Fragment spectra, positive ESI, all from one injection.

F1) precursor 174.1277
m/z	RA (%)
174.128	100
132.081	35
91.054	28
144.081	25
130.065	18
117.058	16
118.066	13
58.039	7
Ion C12H16N+, likely [M+H]+ of C12H15N; structure open. Confidence 0.70. Observed at 100 s. Energy setting: 53.
Peaks:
- 174.128 = precursor
- 144.081 = C10H10N+ loss of C2H6
- 132.081 = C9H10N+ loss of C3H6
- 130.065 = C9H8N+ loss of C3H8
- 118.066 = C8H8N+ loss of C4H8
- 117.058 = C8H7N+•
- 91.054 = C7H7+ loss of C5H9N

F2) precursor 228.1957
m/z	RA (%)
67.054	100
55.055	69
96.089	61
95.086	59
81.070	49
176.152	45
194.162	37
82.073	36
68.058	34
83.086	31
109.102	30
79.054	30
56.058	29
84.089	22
Ion formula C13H26NO2+; adduct and structure open. Confidence 0.90. Observed at 58 s. Energy setting: 53.
Peaks:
- 109.102 = C8H13+
- 95.086 = C7H11+
- 83.086 = C6H11+
- 81.070 = C6H9+
- 79.054 = C6H7+
- 67.054 = C5H7+
- 55.055 = C4H7+

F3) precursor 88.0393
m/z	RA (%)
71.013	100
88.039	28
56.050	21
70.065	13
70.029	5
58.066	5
Ion formula C3H6NO2+; adduct and structure open. Confidence 1.00. Observed at 139 s. Energy setting: 53.
Peaks:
- 88.039 = precursor
- 71.013 = C3H3O2+ loss of NH3
- 70.029 = C3H4NO+ loss of H2O

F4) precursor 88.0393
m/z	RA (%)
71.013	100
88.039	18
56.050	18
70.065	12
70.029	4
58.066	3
Ion formula C3H6NO2+; adduct and structure open. Confidence 1.00. Observed at 94 s. Energy setting: 53.
Peaks:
- 88.039 = precursor
- 71.013 = C3H3O2+ loss of NH3
- 70.029 = C3H4NO+ loss of H2O

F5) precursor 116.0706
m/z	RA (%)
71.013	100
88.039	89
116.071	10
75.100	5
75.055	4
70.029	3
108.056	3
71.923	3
Ion C5H10NO2+, likely [M+H]+ of C5H9NO2; structure open. Confidence 0.93. Observed at 94 s. Energy setting: 53.
Peaks:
- 116.071 = precursor
- 88.039 = C3H6NO2+ loss of C2H4
- 71.013 = C3H3O2+ loss of C2H7N

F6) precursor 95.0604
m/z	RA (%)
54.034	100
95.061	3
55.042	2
Ion formula C5H7N2+; adduct and structure open. Confidence 1.00. Observed at 161 s. Energy setting: 53.
Peaks:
- 95.061 = precursor
- 54.034 = C3H4N+ loss of C2H3N

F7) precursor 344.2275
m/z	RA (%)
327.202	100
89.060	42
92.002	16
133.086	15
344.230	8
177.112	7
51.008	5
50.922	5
[M+NH4]+ of C14H30O8: heptaethylene glycol, OCCOCCOCCOCCOCCOCCOCCO, or an isomer much like it. Likely class: Organooxygen compounds. Confidence 0.92. Observed at 136 s. Energy setting: 53.
Peaks:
- 344.230 = precursor
- 327.202 = C14H31O8+ loss of NH3
- 177.112 = C8H17O4+
- 133.086 = C6H13O3+
- 89.060 = C4H9O2+
- 51.008 = H3O3+
Ranked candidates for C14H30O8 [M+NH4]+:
- heptaethylene glycol, OCCOCCOCCOCCOCCOCCOCCO: 45%
- none of these: 55%

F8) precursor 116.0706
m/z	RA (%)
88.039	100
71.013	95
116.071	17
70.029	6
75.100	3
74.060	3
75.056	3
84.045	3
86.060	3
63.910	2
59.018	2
Ion formula C5H10NO2+; adduct and structure open. Confidence 1.00. Observed at 116 s. Energy setting: 53.
Peaks:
- 116.071 = precursor
- 88.039 = C3H6NO2+ loss of C2H4
- 71.013 = C3H3O2+ loss of C2H7N
- 70.029 = C3H4NO+ loss of C2H6O

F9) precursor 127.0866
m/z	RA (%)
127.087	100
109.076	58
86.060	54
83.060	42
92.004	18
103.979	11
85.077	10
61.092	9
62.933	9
Ion formula C6H11N2O+; adduct and structure open. Confidence 1.00. Observed at 83 s. Energy setting: 53.
Peaks:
- 127.087 = precursor
- 109.076 = C6H9N2+ loss of H2O
- 86.060 = C4H8NO+ loss of C2H3N
- 85.077 = C4H9N2+ loss of C2H2O
- 83.060 = C4H7N2+ loss of C2H4O

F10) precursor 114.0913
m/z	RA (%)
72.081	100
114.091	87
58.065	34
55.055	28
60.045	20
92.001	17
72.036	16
Ion formula C6H12NO+; adduct and structure open. Confidence 1.00. Observed at 145 s. Energy setting: 53.
Peaks:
- 114.091 = precursor
- 72.081 = C4H10N+ loss of C2H2O
- 60.045 = C2H6NO+ loss of C4H6
- 58.065 = C3H8N+ loss of C3H4O
- 55.055 = C4H7+ loss of C2H5NO
Ranked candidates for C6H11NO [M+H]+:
- 2,4,4-Trimethyl-2-oxazoline, CC1=NC(C)(C)CO1: 13%
- none of these: 87%

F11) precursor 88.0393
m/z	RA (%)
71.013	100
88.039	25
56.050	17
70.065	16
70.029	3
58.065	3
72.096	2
Ion formula C3H6NO2+; adduct and structure open. Confidence 1.00. Observed at 161 s. Energy setting: 53.
Peaks:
- 88.039 = precursor
- 71.013 = C3H3O2+ loss of NH3

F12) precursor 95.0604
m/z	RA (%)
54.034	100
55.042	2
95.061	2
Ion formula C5H7N2+; adduct and structure open. Confidence 1.00. Observed at 93 s. Energy setting: 53.
Peaks:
- 95.061 = precursor
- 54.034 = C3H4N+ loss of C2H3N

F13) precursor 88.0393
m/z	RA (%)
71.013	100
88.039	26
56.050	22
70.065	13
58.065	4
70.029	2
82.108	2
Ion formula C3H6NO2+; adduct and structure open. Confidence 1.00. Observed at 116 s. Energy setting: 53.
Peaks:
- 88.039 = precursor
- 71.013 = C3H3O2+ loss of NH3

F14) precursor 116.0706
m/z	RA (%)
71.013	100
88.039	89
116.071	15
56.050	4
Ion C5H10NO2+, likely [M+H]+ of C5H9NO2; structure open. Confidence 0.96. Observed at 139 s. Energy setting: 53.
Peaks:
- 116.071 = precursor
- 88.039 = C3H6NO2+ loss of C2H4
- 71.013 = C3H3O2+ loss of C2H7N

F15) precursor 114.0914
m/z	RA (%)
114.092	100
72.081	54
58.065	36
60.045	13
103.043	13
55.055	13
Ion formula C6H12NO+; adduct and structure open. Confidence 1.00. Observed at 123 s. Energy setting: 53.
Peaks:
- 114.092 = precursor
- 72.081 = C4H10N+ loss of C2H2O
- 60.045 = C2H6NO+ loss of C4H6
- 58.065 = C3H8N+ loss of C3H4O
- 55.055 = C4H7+ loss of C2H5NO

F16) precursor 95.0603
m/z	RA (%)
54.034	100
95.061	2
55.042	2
Ion formula C5H7N2+; adduct and structure open. Confidence 1.00. Observed at 116 s. Energy setting: 53.
Peaks:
- 95.061 = precursor
- 54.034 = C3H4N+ loss of C2H3N

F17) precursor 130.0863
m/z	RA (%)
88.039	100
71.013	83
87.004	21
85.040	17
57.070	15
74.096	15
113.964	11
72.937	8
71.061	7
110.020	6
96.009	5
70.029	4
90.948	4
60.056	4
Ion C6H12NO2+, likely [M+H]+ of C6H11NO2; structure open. Confidence 0.92. Observed at 161 s. Energy setting: 53.
Peaks:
- 88.039 = C3H6NO2+ loss of C3H6
- 74.096 = C4H12N+ loss of C2O2
- 71.013 = C3H3O2+ loss of C3H9N
- 70.029 = C3H4NO+ loss of C3H8O
- 57.070 = C4H9+ loss of C2H3NO2
Ranked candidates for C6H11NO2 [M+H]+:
- CC(C)NC(=O)C=CO (in silico): 9%
- 3-propoxyprop-2-enamide, CCCOC=CC(N)=O: 3%
- 3-hydroxy-N-propylprop-2-enamide, CCCNC(=O)C=CO: 3%
- none of these: 85%

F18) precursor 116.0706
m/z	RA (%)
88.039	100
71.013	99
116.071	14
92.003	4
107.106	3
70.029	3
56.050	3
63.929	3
Ion C5H10NO2+, likely [M+H]+ of C5H9NO2; structure open. Confidence 0.93. Observed at 162 s. Energy setting: 53.
Peaks:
- 116.071 = precursor
- 88.039 = C3H6NO2+ loss of C2H4
- 71.013 = C3H3O2+ loss of C2H7N

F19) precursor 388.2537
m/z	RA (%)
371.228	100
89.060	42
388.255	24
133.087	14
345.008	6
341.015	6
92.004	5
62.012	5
[M+NH4]+ of C16H34O9: Octaethylene glycol, OCCOCCOCCOCCOCCOCCOCCOCCO, or an isomer much like it. Likely class: Organooxygen compounds. Confidence 0.91. Observed at 52 s. Energy setting: 53.
Peaks:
- 388.255 = precursor
- 371.228 = C16H35O9+ loss of NH3
- 133.087 = C6H13O3+
- 89.060 = C4H9O2+
Ranked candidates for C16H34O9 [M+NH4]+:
- Octaethylene glycol, OCCOCCOCCOCCOCCOCCOCCOCCO: 45%
- none of these: 55%

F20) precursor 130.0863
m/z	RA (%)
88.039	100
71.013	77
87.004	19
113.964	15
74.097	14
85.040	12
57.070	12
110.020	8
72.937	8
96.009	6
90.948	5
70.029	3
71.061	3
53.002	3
Ion C6H12NO2+, likely [M+H]+ of C6H11NO2; structure open. Confidence 0.92. Observed at 116 s. Energy setting: 53.
Peaks:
- 88.039 = C3H6NO2+ loss of C3H6
- 74.097 = C4H12N+ loss of C2O2
- 71.013 = C3H3O2+ loss of C3H9N
- 57.070 = C4H9+ loss of C2H3NO2
Ranked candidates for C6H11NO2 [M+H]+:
- CC(C)NC(=O)C=CO (in silico): 9%
- 3-propoxyprop-2-enamide, CCCOC=CC(N)=O: 3%
- 3-hydroxy-N-propylprop-2-enamide, CCCNC(=O)C=CO: 3%
- none of these: 85%

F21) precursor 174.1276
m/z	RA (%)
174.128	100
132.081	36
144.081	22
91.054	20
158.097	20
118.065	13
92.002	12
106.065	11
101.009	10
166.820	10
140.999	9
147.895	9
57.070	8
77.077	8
Ion formula C12H16N+; adduct and structure open. Confidence 1.00. Observed at 145 s. Energy setting: 53.
Peaks:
- 174.128 = precursor
- 158.097 = C11H12N+ loss of CH4
- 144.081 = C10H10N+ loss of C2H6
- 132.081 = C9H10N+ loss of C3H6
- 118.065 = C8H8N+ loss of C4H8
- 106.065 = C7H8N+ loss of C5H8
- 91.054 = C7H7+ loss of C5H9N
- 57.070 = C4H9+

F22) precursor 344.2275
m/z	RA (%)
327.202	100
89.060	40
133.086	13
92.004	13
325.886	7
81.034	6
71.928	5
Best structure, with high confidence: heptaethylene glycol, OCCOCCOCCOCCOCCOCCOCCO (C14H30O8, [M+NH4]+). Likely class: Organooxygen compounds. Confidence 0.94. Observed at 158 s. Energy setting: 53.
Peaks:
- 327.202 = C14H31O8+ loss of NH3
- 133.086 = C6H13O3+ (piece *CCOCCOCCO)
- 89.060 = C4H9O2+ (piece *CCOCCO)
- 81.034 = C5H5O+
Ranked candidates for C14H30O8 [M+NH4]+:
- heptaethylene glycol, OCCOCCOCCOCCOCCOCCOCCO: 94%
- none of these: 6%

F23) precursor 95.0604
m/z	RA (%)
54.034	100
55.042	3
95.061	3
Ion formula C5H7N2+; adduct and structure open. Confidence 1.00. Observed at 71 s. Energy setting: 53.
Peaks:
- 95.061 = precursor
- 54.034 = C3H4N+ loss of C2H3N

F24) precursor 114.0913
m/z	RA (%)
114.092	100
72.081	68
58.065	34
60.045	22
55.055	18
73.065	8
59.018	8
Ion formula C6H12NO+; adduct and structure open. Confidence 1.00. Observed at 65 s. Energy setting: 53.
Peaks:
- 114.092 = precursor
- 73.065 = C4H9O+ loss of C2H3N
- 72.081 = C4H10N+ loss of C2H2O
- 60.045 = C2H6NO+ loss of C4H6
- 58.065 = C3H8N+ loss of C3H4O
- 55.055 = C4H7+ loss of C2H5NO

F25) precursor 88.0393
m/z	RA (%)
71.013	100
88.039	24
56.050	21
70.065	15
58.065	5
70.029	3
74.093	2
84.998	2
Ion formula C3H6NO2+; adduct and structure open. Confidence 1.00. Observed at 68 s. Energy setting: 53.
Peaks:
- 88.039 = precursor
- 71.013 = C3H3O2+ loss of NH3

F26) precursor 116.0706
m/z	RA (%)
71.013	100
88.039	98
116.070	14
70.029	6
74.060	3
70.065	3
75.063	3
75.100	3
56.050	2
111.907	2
Ion C5H10NO2+, likely [M+H]+ of C5H9NO2; structure open. Confidence 0.95. Observed at 71 s. Energy setting: 53.
Peaks:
- 116.070 = precursor
- 88.039 = C3H6NO2+ loss of C2H4
- 71.013 = C3H3O2+ loss of C2H7N
- 70.029 = C3H4NO+ loss of C2H6O

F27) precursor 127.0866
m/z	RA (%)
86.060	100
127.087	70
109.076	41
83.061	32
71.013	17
Ion formula C6H11N2O+; adduct and structure open. Confidence 1.00. Observed at 142 s. Energy setting: 53.
Peaks:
- 127.087 = precursor
- 109.076 = C6H9N2+ loss of H2O
- 86.060 = C4H8NO+ loss of C2H3N
- 83.061 = C4H7N2+ loss of C2H4O

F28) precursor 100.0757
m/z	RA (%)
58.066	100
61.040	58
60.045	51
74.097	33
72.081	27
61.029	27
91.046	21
Ion formula C5H10NO+; adduct and structure open. Confidence 0.98. Observed at 84 s. Energy setting: 53.
Peaks:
- 72.081 = C4H10N+ loss of CO
- 60.045 = C2H6NO+ loss of C3H4
- 58.066 = C3H8N+ loss of C2H2O

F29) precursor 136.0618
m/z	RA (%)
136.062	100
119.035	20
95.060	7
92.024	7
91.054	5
Ion formula C5H6N5+; adduct and structure open. Confidence 1.00. Observed at 109 s. Energy setting: 53.
Peaks:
- 136.062 = precursor
- 119.035 = C5H3N4+ loss of NH3
- 92.024 = C4H2N3+ loss of CH4N2

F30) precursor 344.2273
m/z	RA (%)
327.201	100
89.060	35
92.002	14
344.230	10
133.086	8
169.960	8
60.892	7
Best structure, with high confidence: heptaethylene glycol, OCCOCCOCCOCCOCCOCCOCCO (C14H30O8, [M+NH4]+). Likely class: Organooxygen compounds. Confidence 0.94. Observed at 113 s. Energy setting: 53.
Peaks:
- 344.230 = precursor
- 327.201 = C14H31O8+ loss of NH3
- 133.086 = C6H13O3+ (piece *CCOCCOCCO)
- 89.060 = C4H9O2+ (piece *CCOCCO)
Ranked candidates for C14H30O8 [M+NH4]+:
- heptaethylene glycol, OCCOCCOCCOCCOCCOCCOCCO: 94%
- none of these: 6%

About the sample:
Instrument: Thermo Q Exactive Orbitrap
Run type: blank
Project: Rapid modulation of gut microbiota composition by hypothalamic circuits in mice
